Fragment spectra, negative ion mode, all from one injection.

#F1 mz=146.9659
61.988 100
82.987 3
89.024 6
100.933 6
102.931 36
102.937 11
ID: No confident match or formula. It comes off at 591 s. Collision energy 35.

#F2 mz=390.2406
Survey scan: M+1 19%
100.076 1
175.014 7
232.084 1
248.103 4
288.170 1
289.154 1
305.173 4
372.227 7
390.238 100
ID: C21H32N3O4-; most likely C21H33N3O4 as [M-H]-. No structure assigned. It comes off at 593 s. Collision energy 35.
Possible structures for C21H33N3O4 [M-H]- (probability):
  CC(C)(C)C(=O)Nc1cc(NC(=O)C(C)(C)C)c(O)c(NC(=O)C(C)(C)C)c1 (in silico) 14%
  CC(C)(C)NC(=O)c1cc(NC(=O)C(C)(C)C)c(O)c(NC(=O)C(C)(C)C)c1 6%
  CC(C)(C)NC(=O)c1cc(NC(=O)C(C)(C)C)cc(NC(=O)C(C)(C)C)c1O 3%
  other 77%
Annotated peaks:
  100.076 C5H10NO-
  232.084 C12H12N2O3-•
  248.103 C12H14N3O3-
  288.170 C16H22N3O2-
  289.154 C16H21N2O3-
  372.227 C21H30N3O3- (loss of H2O)
  390.238 precursor

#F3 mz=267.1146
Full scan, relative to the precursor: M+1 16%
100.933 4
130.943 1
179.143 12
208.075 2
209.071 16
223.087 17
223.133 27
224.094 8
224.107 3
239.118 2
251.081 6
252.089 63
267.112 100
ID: C16H15N2O2-; most likely C16H16N2O2 as [M-H]-. No structure assigned. It comes off at 594 s. Collision energy 35.
Possible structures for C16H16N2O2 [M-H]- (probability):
  CC1=CC(C)=NC1=C1C(=O)C(c2[nH]c(C)cc2C)C1=O 24%
  CC1=CC(C)N2C(=O)C3=C4C(C)=CC(C)N4C(=O)C3=C12 14%
  C=C1C=C(C)c2cc3c(C)cc(O)nc3c(O)c2N1C 4%
  other 58%
Annotated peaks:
  209.071 C13H9N2O- (loss of C3H6O)
  223.087 C14H11N2O- (loss of C2H4O)
  224.094 C14H12N2O-•
  224.107 C15H14NO- (loss of HNCO)
  251.081 C15H11N2O2- (loss of CH4)
  252.089 C15H12N2O2-•
  267.112 precursor

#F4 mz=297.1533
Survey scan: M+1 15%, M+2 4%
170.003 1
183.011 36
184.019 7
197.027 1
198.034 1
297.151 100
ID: Ion formula C16H25O3S-; adduct and structure open. Likely class: Benzene and substituted derivatives. It comes off at 598 s. Collision energy 35.
Annotated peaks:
  183.011 C8H7O3S-
  184.019 C8H8O3S-•
  297.151 precursor

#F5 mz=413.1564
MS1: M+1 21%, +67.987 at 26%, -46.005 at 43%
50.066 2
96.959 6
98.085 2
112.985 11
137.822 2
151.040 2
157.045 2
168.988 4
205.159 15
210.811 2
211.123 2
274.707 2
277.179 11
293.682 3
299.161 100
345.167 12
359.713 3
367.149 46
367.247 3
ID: No annotation. It comes off at 604 s. Collision energy 35.

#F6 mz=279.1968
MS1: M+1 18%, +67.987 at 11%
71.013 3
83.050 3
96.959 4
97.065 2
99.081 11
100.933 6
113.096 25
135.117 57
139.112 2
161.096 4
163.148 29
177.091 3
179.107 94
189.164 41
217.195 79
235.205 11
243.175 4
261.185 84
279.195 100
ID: [M-H]- of FA 17:3;O, C17H28O3; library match, given at the level the spectrum supports. Only the carbons, unsaturation and extra oxygens of the chain are known. (fatty acid). It comes off at 605 s. Collision energy 35.
Annotated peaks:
  113.096 C7H13O-
  135.117 C10H15-
  163.148 C12H19-
  179.107 C11H15O2-
  189.164 C14H21- (loss of C3H6O3)
  217.195 C16H25- (loss of CH2O3)
  235.205 C16H27O- (loss of CO2)
  261.185 C17H25O2- (loss of H2O)
  279.195 precursor

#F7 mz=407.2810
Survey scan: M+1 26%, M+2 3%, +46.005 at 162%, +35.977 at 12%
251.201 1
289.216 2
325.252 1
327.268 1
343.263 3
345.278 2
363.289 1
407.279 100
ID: cholic acid, C24H40O5, [M-H]-, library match (level 2). SMILES CC(CCC(=O)O)C1CCC2C3C(O)CC4CC(O)CCC4(C)C3CC(O)C12C Stereochemistry is not determined. Compound class: Lipids and lipid-like molecules > Steroids and steroid derivatives. It comes off at 610 s. Collision energy 35.
Annotated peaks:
  251.201 C16H27O2-
  289.216 C19H29O2-
  343.263 C23H35O2- (loss of CH2O2 + H2O)
  345.278 C23H37O2- (loss of CH2O3)
  363.289 C23H39O3- (loss of CO2)
  407.279 precursor

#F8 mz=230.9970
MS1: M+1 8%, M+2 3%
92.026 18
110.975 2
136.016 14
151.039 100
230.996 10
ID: C8H7O6S-; most likely C8H8O6S as [M-H]-. No structure assigned. It comes off at 610 s. Collision energy 35.
Possible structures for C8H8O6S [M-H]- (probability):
  methyl-4-hydroxybenzoate O-sulfate, COC(=O)c1ccc(OS(=O)(=O)O)cc1 49%
  Vanillin-4-sulfate, COc1cc(C=O)ccc1OS(=O)(=O)O 4%
  COC(=O)c1cccc(OS(=O)(=O)O)c1 (in silico) 3%
  other 44%
Annotated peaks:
  92.026 C6H4O-•
  136.016 C7H4O3-•
  151.039 C8H7O3- (loss of SO3)
  230.996 precursor

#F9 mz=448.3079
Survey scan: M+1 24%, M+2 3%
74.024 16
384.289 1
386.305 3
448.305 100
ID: [M-H]- of C26H43NO5: Glycoursodeoxycholic acid, CC(CCC(=O)NCC(=O)O)C1CCC2C3C(O)CC4CC(O)CCC4(C)C3CCC12C, or an isomer much like it. Likely class: Steroids and steroid derivatives. It comes off at 612 s. Collision energy 35.
Possible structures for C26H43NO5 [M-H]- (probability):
  glycodeoxycholic acid, CC(CCC(=O)NCC(=O)O)C1CCC2C3CCC4CC(O)CCC4(C)C3CC(O)C12C 30%
  Glycoursodeoxycholic acid, CC(CCC(=O)NCC(=O)O)C1CCC2C3C(O)CC4CC(O)CCC4(C)C3CCC12C 20%
  Glycohyodeoxycholic acid, CC(CCC(=O)NCC(=O)O)C1CCC2C3CC(O)C4CC(O)CCC4(C)C3CCC12C 17%
  other 33%
Annotated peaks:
  74.024 C2H4NO2-
  386.305 C25H40NO2- (loss of CH2O3)
  448.305 precursor

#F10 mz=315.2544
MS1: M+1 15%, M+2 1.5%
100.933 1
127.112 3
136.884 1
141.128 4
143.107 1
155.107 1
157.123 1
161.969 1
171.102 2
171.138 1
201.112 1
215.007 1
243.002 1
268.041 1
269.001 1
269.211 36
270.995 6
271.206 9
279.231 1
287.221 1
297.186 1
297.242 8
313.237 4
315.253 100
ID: Ion formula C18H35O4-; adduct and structure open. It comes off at 617 s. Collision energy 35.
Annotated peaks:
  127.112 C8H15O-
  141.128 C9H17O-
  171.102 C9H15O3-
  269.211 C16H29O3- (loss of C2H6O)
  297.242 C18H33O3- (loss of H2O)
  315.253 precursor

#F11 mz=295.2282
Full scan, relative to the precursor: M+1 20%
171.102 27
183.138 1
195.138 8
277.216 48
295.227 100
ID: Ion formula C18H31O3-; adduct and structure open. Likely class: Fatty Acyls. It comes off at 623 s. Collision energy 35.
Annotated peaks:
  171.102 C9H15O3-
  195.138 C12H19O2-
  277.216 C18H29O2- (loss of H2O)
  295.227 precursor

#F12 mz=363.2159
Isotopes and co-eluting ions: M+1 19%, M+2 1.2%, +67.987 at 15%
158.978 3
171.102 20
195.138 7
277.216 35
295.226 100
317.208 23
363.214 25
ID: Ion formula C19H32NaO5-; adduct and structure open. Another ion of the same compound would help confirm this. It comes off at 624 s. Collision energy 35.
Annotated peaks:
  171.102 C9H15O3-
  195.138 C12H19O2-
  277.216 C18H29O2- (loss of CH3NaO3)
  295.226 C18H31O3- (loss of CHNaO2)
  317.208 C18H30NaO3- (loss of CH2O2)
  363.214 precursor

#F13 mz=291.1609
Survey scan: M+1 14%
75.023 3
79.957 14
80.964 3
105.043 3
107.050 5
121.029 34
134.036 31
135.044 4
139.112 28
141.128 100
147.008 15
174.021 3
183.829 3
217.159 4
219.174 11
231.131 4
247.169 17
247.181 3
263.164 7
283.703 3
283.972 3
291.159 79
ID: Ion formula C17H23O4-; adduct and structure open. Likely class: Benzene and substituted derivatives. It comes off at 628 s. Collision energy 35.
Annotated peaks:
  107.050 C7H7O-
  121.029 C7H5O2-
  134.036 C8H6O2-•
  139.112 C9H15O-
  141.128 C9H17O-
  219.174 C15H23O- (loss of C2O3)
  247.169 C16H23O2- (loss of CO2)
  263.164 C16H23O3- (loss of CO)
  291.159 precursor

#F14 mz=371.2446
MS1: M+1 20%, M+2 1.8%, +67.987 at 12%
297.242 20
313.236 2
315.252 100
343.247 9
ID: C20H35O6-; most likely C20H36O6 as [M-H]-. No structure assigned. It comes off at 628 s. Collision energy 35.
Annotated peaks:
  297.242 C18H33O3- (loss of C2H2O3)
  315.252 C18H35O4- (loss of C2O2)
  343.247 C19H35O5- (loss of CO)

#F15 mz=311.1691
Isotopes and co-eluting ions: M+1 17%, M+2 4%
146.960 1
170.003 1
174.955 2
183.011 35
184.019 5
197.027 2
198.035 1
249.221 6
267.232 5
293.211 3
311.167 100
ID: Ion formula C17H27O3S-; adduct and structure open. It comes off at 629 s. Collision energy 35.
Annotated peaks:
  183.011 C8H7O3S-
  184.019 C8H8O3S-•
  197.027 C9H9O3S-
  311.167 precursor

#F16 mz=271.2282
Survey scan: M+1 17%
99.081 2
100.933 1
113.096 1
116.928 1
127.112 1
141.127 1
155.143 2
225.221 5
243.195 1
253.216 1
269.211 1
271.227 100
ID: Ion formula C16H31O3-; adduct and structure open. Likely class: Fatty Acyls. It comes off at 629 s. Collision energy 35.
Annotated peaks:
  99.081 C6H11O-
  113.096 C7H13O-
  127.112 C8H15O-
  141.127 C9H17O-
  155.143 C10H19O-
  225.221 C15H29O- (loss of CH2O2)
  243.195 C14H27O3- (loss of C2H4)
  253.216 C16H29O2- (loss of H2O)
  271.227 precursor

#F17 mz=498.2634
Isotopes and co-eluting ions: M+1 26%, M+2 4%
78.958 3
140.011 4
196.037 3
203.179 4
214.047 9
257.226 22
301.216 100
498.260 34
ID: Lipid: LPE 20:5 (C25H42NO7P, [M-H]-). Double-bond position and branching are not determined. It comes off at 629 s. Collision energy 35.
Annotated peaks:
  203.179 C15H23-
  214.047 C5H13NO6P-
  257.226 C19H29-
  301.216 C20H29O2-
  498.260 precursor

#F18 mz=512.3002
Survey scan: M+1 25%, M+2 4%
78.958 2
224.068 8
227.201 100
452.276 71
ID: lysophosphatidylcholine; LPC 14:0; C22H46NO7P; [M+HCOO]-. It comes off at 631 s. Collision energy 35.
Annotated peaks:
  224.068 C7H15NO5P-
  227.201 C14H27O2-
  452.276 C21H43NO7P- (loss of C2H4O2)

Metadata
Species: Homo sapiens
Acquired on: Thermo Fusion Tribrid Orbitrap
Preparation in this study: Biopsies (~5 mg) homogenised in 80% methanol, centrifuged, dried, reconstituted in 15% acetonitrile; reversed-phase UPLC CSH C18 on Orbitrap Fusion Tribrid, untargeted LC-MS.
Material: colon biopsy
Treatment: none (non-IBD control)
Clinical group: non-IBD control
Sample: factor: Control; sample source: Biopsy
Study: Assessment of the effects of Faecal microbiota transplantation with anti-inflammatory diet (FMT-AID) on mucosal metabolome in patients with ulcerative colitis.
